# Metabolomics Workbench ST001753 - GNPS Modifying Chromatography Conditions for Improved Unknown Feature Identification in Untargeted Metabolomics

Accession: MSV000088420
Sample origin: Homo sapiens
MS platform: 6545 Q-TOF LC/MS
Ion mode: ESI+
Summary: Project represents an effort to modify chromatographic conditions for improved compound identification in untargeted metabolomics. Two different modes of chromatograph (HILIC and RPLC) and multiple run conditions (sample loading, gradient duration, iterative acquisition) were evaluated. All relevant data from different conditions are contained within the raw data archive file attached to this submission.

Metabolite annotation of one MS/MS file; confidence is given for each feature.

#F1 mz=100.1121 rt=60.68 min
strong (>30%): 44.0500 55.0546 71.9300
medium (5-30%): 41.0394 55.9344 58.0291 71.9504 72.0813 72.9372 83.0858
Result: C6H14N+; most likely C6H13N as [M+H]+. No structure assigned.
Candidates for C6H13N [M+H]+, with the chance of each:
CC1CCCCN1, p=0.23
4-Methylpiperidine, CC1CCNCC1, p=0.06
Hexamethyleneimine, C1CCCNCC1, p=0.05
Cyclohexylamine, NC1CCCCC1, p=0.05
something else, p=0.61
Fragment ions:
m/z 41.0394 C3H5+
m/z 44.0500 C2H6N+
m/z 55.0546 C4H7+
m/z 72.0813 C4H10N+
m/z 83.0858 C6H11+

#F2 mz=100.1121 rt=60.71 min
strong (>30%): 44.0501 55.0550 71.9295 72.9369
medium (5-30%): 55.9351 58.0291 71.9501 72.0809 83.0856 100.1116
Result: C6H14N+; most likely C6H13N as [M+H]+. No structure assigned.
Candidates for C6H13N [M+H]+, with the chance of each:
CC1CCCCN1, p=0.23
4-Methylpiperidine, CC1CCNCC1, p=0.06
Hexamethyleneimine, C1CCCNCC1, p=0.05
Cyclohexylamine, NC1CCCCC1, p=0.05
something else, p=0.61
Fragment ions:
m/z 44.0501 C2H6N+
m/z 55.0550 C4H7+
m/z 72.0809 C4H10N+
m/z 83.0856 C6H11+
m/z 100.1116 C6H14N+ (precursor)

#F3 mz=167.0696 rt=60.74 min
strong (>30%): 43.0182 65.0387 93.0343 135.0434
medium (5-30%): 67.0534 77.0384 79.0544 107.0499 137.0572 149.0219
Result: C9H11O3+; most likely C9H10O3 as [M+H]+. No structure assigned.
Fragment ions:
m/z 43.0182 C2H3O+
m/z 65.0387 C5H5+
m/z 67.0534 C5H7+
m/z 77.0384 C6H5+
m/z 79.0544 C6H7+
m/z 93.0343 C6H5O+
m/z 107.0499 C7H7O+
m/z 135.0434 C8H7O2+

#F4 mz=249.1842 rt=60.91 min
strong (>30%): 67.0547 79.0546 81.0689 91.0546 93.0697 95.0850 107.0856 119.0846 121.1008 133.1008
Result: The ion is C16H25O2+.
Fragment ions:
m/z 67.0547 C5H7+
m/z 79.0546 C6H7+
m/z 81.0689 C6H9+
m/z 91.0546 C7H7+
m/z 93.0697 C7H9+
m/z 95.0850 C7H11+
m/z 107.0856 C8H11+
m/z 119.0846 C9H11+
m/z 121.1008 C9H13+
m/z 133.1008 C10H13+

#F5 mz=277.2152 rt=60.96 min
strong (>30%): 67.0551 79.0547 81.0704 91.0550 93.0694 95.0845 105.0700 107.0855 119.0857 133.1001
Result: The ion is C18H29O2+.
Fragment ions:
m/z 67.0551 C5H7+
m/z 79.0547 C6H7+
m/z 81.0704 C6H9+
m/z 91.0550 C7H7+
m/z 93.0694 C7H9+
m/z 95.0845 C7H11+
m/z 105.0700 C8H9+
m/z 107.0855 C8H11+
m/z 119.0857 C9H11+
m/z 133.1001 C10H13+

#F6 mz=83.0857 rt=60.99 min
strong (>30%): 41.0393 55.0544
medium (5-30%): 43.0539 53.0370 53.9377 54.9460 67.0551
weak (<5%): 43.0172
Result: The ion is C6H11+.
Fragment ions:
m/z 41.0393 C3H5+
m/z 43.0539 C3H7+
m/z 55.0544 C4H7+
m/z 67.0551 C5H7+

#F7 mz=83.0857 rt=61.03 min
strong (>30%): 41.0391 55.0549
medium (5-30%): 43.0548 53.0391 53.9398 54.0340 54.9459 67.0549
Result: The ion is C6H11+.
Fragment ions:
m/z 41.0391 C3H5+
m/z 43.0548 C3H7+
m/z 53.0391 C4H5+
m/z 55.0549 C4H7+
m/z 67.0549 C5H7+

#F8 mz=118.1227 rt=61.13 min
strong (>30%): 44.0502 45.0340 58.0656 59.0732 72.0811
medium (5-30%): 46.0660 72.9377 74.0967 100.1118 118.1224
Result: C6H15NO, [M+H]+: N,N-Diethylethanolamine or an isomer (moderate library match). CCN(CC)CCO.
Fragment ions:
m/z 44.0502 C2H6N+
m/z 45.0340 C2H5O+
m/z 46.0660 C2H8N+
m/z 58.0656 C3H8N+
m/z 72.0811 C4H10N+
m/z 74.0967 C4H12N+
m/z 100.1118 C6H14N+
m/z 118.1224 C6H16NO+ (precursor)

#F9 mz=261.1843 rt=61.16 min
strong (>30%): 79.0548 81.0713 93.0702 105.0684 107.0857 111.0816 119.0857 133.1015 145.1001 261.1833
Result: The ion is C17H25O2+.
Fragment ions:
m/z 79.0548 C6H7+
m/z 93.0702 C7H9+
m/z 105.0684 C8H9+
m/z 107.0857 C8H11+
m/z 119.0857 C9H11+
m/z 133.1015 C10H13+
m/z 145.1001 C11H13+
m/z 261.1833 C17H25O2+ (precursor)

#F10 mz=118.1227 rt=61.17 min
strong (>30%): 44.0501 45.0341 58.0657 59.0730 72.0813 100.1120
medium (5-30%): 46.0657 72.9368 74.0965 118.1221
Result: Tentative: N,N-Diethylethanolamine (C6H15NO, [M+H]+), CCN(CC)CCO, or a close isomer.
Fragment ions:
m/z 44.0501 C2H6N+
m/z 45.0341 C2H5O+
m/z 46.0657 C2H8N+
m/z 58.0657 C3H8N+
m/z 72.0813 C4H10N+
m/z 74.0965 C4H12N+
m/z 100.1120 C6H14N+
m/z 118.1221 C6H16NO+ (precursor)

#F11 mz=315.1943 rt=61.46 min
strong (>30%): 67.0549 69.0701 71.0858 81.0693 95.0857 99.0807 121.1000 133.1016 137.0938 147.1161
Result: The ion is C20H27O3+.
Fragment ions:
m/z 67.0549 C5H7+
m/z 69.0701 C5H9+
m/z 71.0858 C5H11+
m/z 81.0693 C6H9+
m/z 95.0857 C7H11+
m/z 99.0807 C6H11O+
m/z 121.1000 C9H13+
m/z 133.1016 C10H13+
m/z 147.1161 C11H15+

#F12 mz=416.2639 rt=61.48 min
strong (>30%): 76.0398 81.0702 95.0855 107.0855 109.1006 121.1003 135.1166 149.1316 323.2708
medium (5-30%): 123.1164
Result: The ion is C21H38NO7+.
Fragment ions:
m/z 81.0702 C6H9+
m/z 95.0855 C7H11+
m/z 107.0855 C8H11+
m/z 109.1006 C8H13+
m/z 121.1003 C9H13+
m/z 123.1164 C9H15+
m/z 135.1166 C10H15+
m/z 149.1316 C11H17+

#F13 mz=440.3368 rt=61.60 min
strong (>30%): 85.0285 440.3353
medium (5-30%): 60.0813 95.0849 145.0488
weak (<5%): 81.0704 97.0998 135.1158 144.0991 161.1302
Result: [M+H]+ of CAR 18:2;O, C25H45NO5 (rule-based lipid annotation).
Fragment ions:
m/z 60.0813 C3H10N+
m/z 81.0704 C6H9+
m/z 85.0285 C4H5O2+
m/z 95.0849 C7H11+
m/z 97.0998 C7H13+
m/z 135.1158 C10H15+
m/z 145.0488 C6H9O4+
m/z 440.3353 C25H46NO5+ (precursor)

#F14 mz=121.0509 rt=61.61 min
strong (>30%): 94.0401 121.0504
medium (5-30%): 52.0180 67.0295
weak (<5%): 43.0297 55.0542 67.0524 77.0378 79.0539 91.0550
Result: [M+H]+ of Purine (C5H4N4); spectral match. c1ncc2nc[nH]c2n1.
Fragment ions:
m/z 52.0180 C3H2N+
m/z 67.0295 C3H3N2+
m/z 94.0401 C4H4N3+
m/z 121.0504 C5H5N4+ (precursor)

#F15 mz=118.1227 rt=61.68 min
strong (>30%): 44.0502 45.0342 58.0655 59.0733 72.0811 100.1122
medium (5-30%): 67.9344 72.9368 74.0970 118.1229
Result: Tentative: N,N-Diethylethanolamine (C6H15NO, [M+H]+), CCN(CC)CCO, or a close isomer.
Fragment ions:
m/z 44.0502 C2H6N+
m/z 45.0342 C2H5O+
m/z 58.0655 C3H8N+
m/z 72.0811 C4H10N+
m/z 74.0970 C4H12N+
m/z 100.1122 C6H14N+
m/z 118.1229 C6H16NO+ (precursor)

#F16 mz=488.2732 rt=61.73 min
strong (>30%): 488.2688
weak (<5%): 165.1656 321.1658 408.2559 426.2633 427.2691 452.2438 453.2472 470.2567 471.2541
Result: No confident match or formula.

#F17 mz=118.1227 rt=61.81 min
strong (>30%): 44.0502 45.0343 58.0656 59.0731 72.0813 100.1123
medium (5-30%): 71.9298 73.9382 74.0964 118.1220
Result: Tentative: N,N-Diethylethanolamine (C6H15NO, [M+H]+), CCN(CC)CCO, or a close isomer.
Fragment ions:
m/z 44.0502 C2H6N+
m/z 45.0343 C2H5O+
m/z 58.0656 C3H8N+
m/z 72.0813 C4H10N+
m/z 74.0964 C4H12N+
m/z 100.1123 C6H14N+
m/z 118.1220 C6H16NO+ (precursor)

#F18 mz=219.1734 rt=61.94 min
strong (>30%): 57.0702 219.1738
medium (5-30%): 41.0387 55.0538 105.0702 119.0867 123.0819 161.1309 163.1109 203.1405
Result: The ion is C15H23O+.
Candidates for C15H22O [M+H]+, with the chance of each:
C=C1C=C(C(C)(C)C)C(=O)C(C(C)(C)C)=C1, p=0.17
3,5-Di-tert-butylbenzaldehyde, CC(C)(C)c1cc(C=O)cc(C(C)(C)C)c1, p=0.05
something else, p=0.78
Fragment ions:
m/z 41.0387 C3H5+
m/z 55.0538 C4H7+
m/z 57.0702 C4H9+
m/z 105.0702 C8H9+
m/z 161.1309 C12H17+
m/z 163.1109 C11H15O+
m/z 219.1738 C15H23O+ (precursor)

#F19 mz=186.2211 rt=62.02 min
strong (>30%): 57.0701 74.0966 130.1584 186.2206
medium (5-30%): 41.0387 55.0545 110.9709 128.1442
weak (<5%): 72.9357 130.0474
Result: The ion is C12H28N+.
Fragment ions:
m/z 41.0387 C3H5+
m/z 55.0545 C4H7+
m/z 57.0701 C4H9+
m/z 74.0966 C4H12N+
m/z 128.1442 C8H18N+
m/z 130.1584 C8H20N+
m/z 186.2206 C12H28N+ (precursor)

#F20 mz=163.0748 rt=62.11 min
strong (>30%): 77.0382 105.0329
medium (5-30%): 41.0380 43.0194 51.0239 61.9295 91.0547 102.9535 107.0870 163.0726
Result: The ion is C10H11O2+. Possibly formed in the source.
Fragment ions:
m/z 41.0380 C3H5+
m/z 51.0239 C4H3+
m/z 77.0382 C6H5+
m/z 91.0547 C7H7+
m/z 105.0329 C7H5O+

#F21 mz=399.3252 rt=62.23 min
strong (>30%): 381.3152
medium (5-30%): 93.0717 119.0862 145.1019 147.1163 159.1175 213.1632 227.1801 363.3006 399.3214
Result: The ion is C27H43O2+.
Fragment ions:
m/z 119.0862 C9H11+
m/z 145.1019 C11H13+
m/z 147.1163 C11H15+
m/z 159.1175 C12H15+
m/z 213.1632 C16H21+
m/z 227.1801 C17H23+
m/z 381.3152 C27H41O+
m/z 399.3214 C27H43O2+ (precursor)

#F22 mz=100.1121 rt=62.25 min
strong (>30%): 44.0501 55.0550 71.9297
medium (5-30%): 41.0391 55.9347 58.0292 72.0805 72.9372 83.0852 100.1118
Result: C6H14N+; most likely C6H13N as [M+H]+. No structure assigned.
Candidates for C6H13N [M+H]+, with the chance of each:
CC1CCCCN1, p=0.23
4-Methylpiperidine, CC1CCNCC1, p=0.06
Hexamethyleneimine, C1CCCNCC1, p=0.05
Cyclohexylamine, NC1CCCCC1, p=0.05
something else, p=0.61
Fragment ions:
m/z 41.0391 C3H5+
m/z 44.0501 C2H6N+
m/z 55.0550 C4H7+
m/z 72.0805 C4H10N+
m/z 83.0852 C6H11+
m/z 100.1118 C6H14N+ (precursor)

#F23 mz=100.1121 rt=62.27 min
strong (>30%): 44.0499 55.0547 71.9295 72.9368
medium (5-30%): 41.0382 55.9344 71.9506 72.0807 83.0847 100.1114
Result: C6H14N+; most likely C6H13N as [M+H]+. No structure assigned.
Candidates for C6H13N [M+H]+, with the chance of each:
CC1CCCCN1, p=0.23
4-Methylpiperidine, CC1CCNCC1, p=0.06
Hexamethyleneimine, C1CCCNCC1, p=0.05
Cyclohexylamine, NC1CCCCC1, p=0.05
something else, p=0.61
Fragment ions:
m/z 41.0382 C3H5+
m/z 44.0499 C2H6N+
m/z 55.0547 C4H7+
m/z 72.0807 C4H10N+
m/z 83.0847 C6H11+
m/z 100.1114 C6H14N+ (precursor)

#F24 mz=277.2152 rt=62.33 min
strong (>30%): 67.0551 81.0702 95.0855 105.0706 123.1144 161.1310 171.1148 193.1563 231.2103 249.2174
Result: The ion is C18H29O2+.
Fragment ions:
m/z 67.0551 C5H7+
m/z 81.0702 C6H9+
m/z 95.0855 C7H11+
m/z 105.0706 C8H9+
m/z 161.1310 C12H17+
m/z 231.2103 C17H27+

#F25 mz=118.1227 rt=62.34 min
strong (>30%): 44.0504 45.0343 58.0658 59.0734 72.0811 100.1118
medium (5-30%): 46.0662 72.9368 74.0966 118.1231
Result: Level 3: C6H15NO | [M+H]+ | N,N-Diethylethanolamine or isomer | CCN(CC)CCO.
Fragment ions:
m/z 44.0504 C2H6N+
m/z 45.0343 C2H5O+
m/z 46.0662 C2H8N+
m/z 58.0658 C3H8N+
m/z 72.0811 C4H10N+
m/z 74.0966 C4H12N+
m/z 100.1118 C6H14N+
m/z 118.1231 C6H16NO+ (precursor)

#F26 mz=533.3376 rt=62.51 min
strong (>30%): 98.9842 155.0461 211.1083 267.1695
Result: The ion is C24H55O8P2+.
Candidates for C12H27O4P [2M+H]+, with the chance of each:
Tributyl phosphate, CCCCOP(=O)(OCCCC)OCCCC, p=0.30
something else, p=0.70
Fragment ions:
m/z 98.9842 H4O4P+
m/z 155.0461 C4H12O4P+
m/z 211.1083 C8H20O4P+
m/z 267.1695 C12H28O4P+

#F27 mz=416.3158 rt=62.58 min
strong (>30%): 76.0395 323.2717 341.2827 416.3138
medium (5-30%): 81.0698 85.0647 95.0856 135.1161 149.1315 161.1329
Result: The ion is C26H42NO3+. Class: Steroids and steroid derivatives.
Fragment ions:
m/z 76.0395 C2H6NO2+
m/z 81.0698 C6H9+
m/z 85.0647 C5H9O+
m/z 95.0856 C7H11+
m/z 135.1161 C10H15+
m/z 149.1315 C11H17+
m/z 161.1329 C12H17+
m/z 323.2717 C24H35+
m/z 341.2827 C24H37O+
m/z 416.3138 C26H42NO3+ (precursor)

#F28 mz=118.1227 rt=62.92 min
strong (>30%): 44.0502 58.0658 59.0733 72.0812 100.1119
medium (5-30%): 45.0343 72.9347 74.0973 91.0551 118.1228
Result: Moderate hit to N,N-Diethylethanolamine, CCN(CC)CCO; C6H15NO as [M+H]+. The formula is firmer than the structure.
Fragment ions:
m/z 44.0502 C2H6N+
m/z 45.0343 C2H5O+
m/z 58.0658 C3H8N+
m/z 72.0812 C4H10N+
m/z 74.0973 C4H12N+
m/z 100.1119 C6H14N+
m/z 118.1228 C6H16NO+ (precursor)

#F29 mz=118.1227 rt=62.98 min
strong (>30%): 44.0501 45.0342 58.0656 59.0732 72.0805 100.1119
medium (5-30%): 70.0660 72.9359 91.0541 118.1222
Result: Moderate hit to N,N-Diethylethanolamine, CCN(CC)CCO; C6H15NO as [M+H]+. The formula is firmer than the structure.
Fragment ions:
m/z 44.0501 C2H6N+
m/z 45.0342 C2H5O+
m/z 58.0656 C3H8N+
m/z 70.0660 C4H8N+
m/z 72.0805 C4H10N+
m/z 100.1119 C6H14N+
m/z 118.1222 C6H16NO+ (precursor)

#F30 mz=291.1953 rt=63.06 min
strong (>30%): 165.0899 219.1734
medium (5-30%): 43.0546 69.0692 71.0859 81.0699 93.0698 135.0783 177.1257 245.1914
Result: The ion is C18H27O3+.
Fragment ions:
m/z 43.0546 C3H7+
m/z 69.0692 C5H9+
m/z 71.0859 C5H11+
m/z 81.0699 C6H9+
m/z 93.0698 C7H9+
m/z 165.0899 C10H13O2+
m/z 177.1257 C12H17O+
m/z 219.1734 C15H23O+

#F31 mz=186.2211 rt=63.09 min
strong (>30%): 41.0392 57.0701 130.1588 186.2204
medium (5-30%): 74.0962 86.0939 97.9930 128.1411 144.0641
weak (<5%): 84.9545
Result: The ion is C12H28N+.
Fragment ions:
m/z 41.0392 C3H5+
m/z 57.0701 C4H9+
m/z 74.0962 C4H12N+
m/z 130.1588 C8H20N+
m/z 186.2204 C12H28N+ (precursor)

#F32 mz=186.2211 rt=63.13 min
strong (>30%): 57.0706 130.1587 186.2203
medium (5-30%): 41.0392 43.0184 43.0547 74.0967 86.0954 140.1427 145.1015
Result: The ion is C12H28N+.
Fragment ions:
m/z 41.0392 C3H5+
m/z 43.0547 C3H7+
m/z 57.0706 C4H9+
m/z 74.0967 C4H12N+
m/z 86.0954 C5H12N+
m/z 130.1587 C8H20N+
m/z 186.2203 C12H28N+ (precursor)

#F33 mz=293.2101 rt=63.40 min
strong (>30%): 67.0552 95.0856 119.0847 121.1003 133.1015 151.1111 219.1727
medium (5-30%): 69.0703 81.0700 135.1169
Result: The ion is C18H29O3+.
Fragment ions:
m/z 67.0552 C5H7+
m/z 69.0703 C5H9+
m/z 81.0700 C6H9+
m/z 95.0856 C7H11+
m/z 119.0847 C9H11+
m/z 121.1003 C9H13+
m/z 133.1015 C10H13+
m/z 135.1169 C10H15+
m/z 151.1111 C10H15O+
m/z 219.1727 C15H23O+

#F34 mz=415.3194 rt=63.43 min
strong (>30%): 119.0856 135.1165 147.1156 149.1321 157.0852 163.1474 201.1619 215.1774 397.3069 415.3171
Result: The ion is C27H43O3+. Class: Steroids and steroid derivatives.
Fragment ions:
m/z 119.0856 C9H11+
m/z 135.1165 C10H15+
m/z 147.1156 C11H15+
m/z 149.1321 C11H17+
m/z 157.0852 C8H13O3+
m/z 163.1474 C12H19+
m/z 201.1619 C15H21+
m/z 215.1774 C16H23+
m/z 397.3069 C27H41O2+
m/z 415.3171 C27H43O3+ (precursor)

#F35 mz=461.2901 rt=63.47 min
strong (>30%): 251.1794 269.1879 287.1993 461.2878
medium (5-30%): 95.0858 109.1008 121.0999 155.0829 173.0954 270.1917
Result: C27H41O6+; most likely C27H40O6 as [M+H]+. No structure assigned.
Fragment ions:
m/z 95.0858 C7H11+
m/z 109.1008 C8H13+
m/z 121.0999 C9H13+
m/z 173.0954 C12H13O+
m/z 251.1794 C19H23+
m/z 269.1879 C19H25O+
m/z 287.1993 C19H27O2+
m/z 461.2878 C27H41O6+ (precursor)

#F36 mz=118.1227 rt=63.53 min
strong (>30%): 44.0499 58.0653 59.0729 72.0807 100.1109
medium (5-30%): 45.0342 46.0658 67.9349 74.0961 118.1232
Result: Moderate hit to N,N-Diethylethanolamine, CCN(CC)CCO; C6H15NO as [M+H]+. The formula is firmer than the structure.
Fragment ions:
m/z 44.0499 C2H6N+
m/z 45.0342 C2H5O+
m/z 46.0658 C2H8N+
m/z 58.0653 C3H8N+
m/z 72.0807 C4H10N+
m/z 74.0961 C4H12N+
m/z 100.1109 C6H14N+
m/z 118.1232 C6H16NO+ (precursor)

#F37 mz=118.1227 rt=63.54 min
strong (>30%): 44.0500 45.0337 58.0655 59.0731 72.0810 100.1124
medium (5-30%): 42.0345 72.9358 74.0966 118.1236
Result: C6H15NO, [M+H]+: N,N-Diethylethanolamine or an isomer (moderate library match). C(C)N(CC)CCO.
Fragment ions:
m/z 44.0500 C2H6N+
m/z 45.0337 C2H5O+
m/z 58.0655 C3H8N+
m/z 72.0810 C4H10N+
m/z 74.0966 C4H12N+
m/z 100.1124 C6H14N+
m/z 118.1236 C6H16NO+ (precursor)

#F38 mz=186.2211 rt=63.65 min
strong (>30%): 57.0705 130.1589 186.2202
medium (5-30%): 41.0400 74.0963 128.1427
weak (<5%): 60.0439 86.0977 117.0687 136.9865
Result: The ion is C12H28N+.
Fragment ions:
m/z 57.0705 C4H9+
m/z 74.0963 C4H12N+
m/z 128.1427 C8H18N+
m/z 130.1589 C8H20N+
m/z 186.2202 C12H28N+ (precursor)
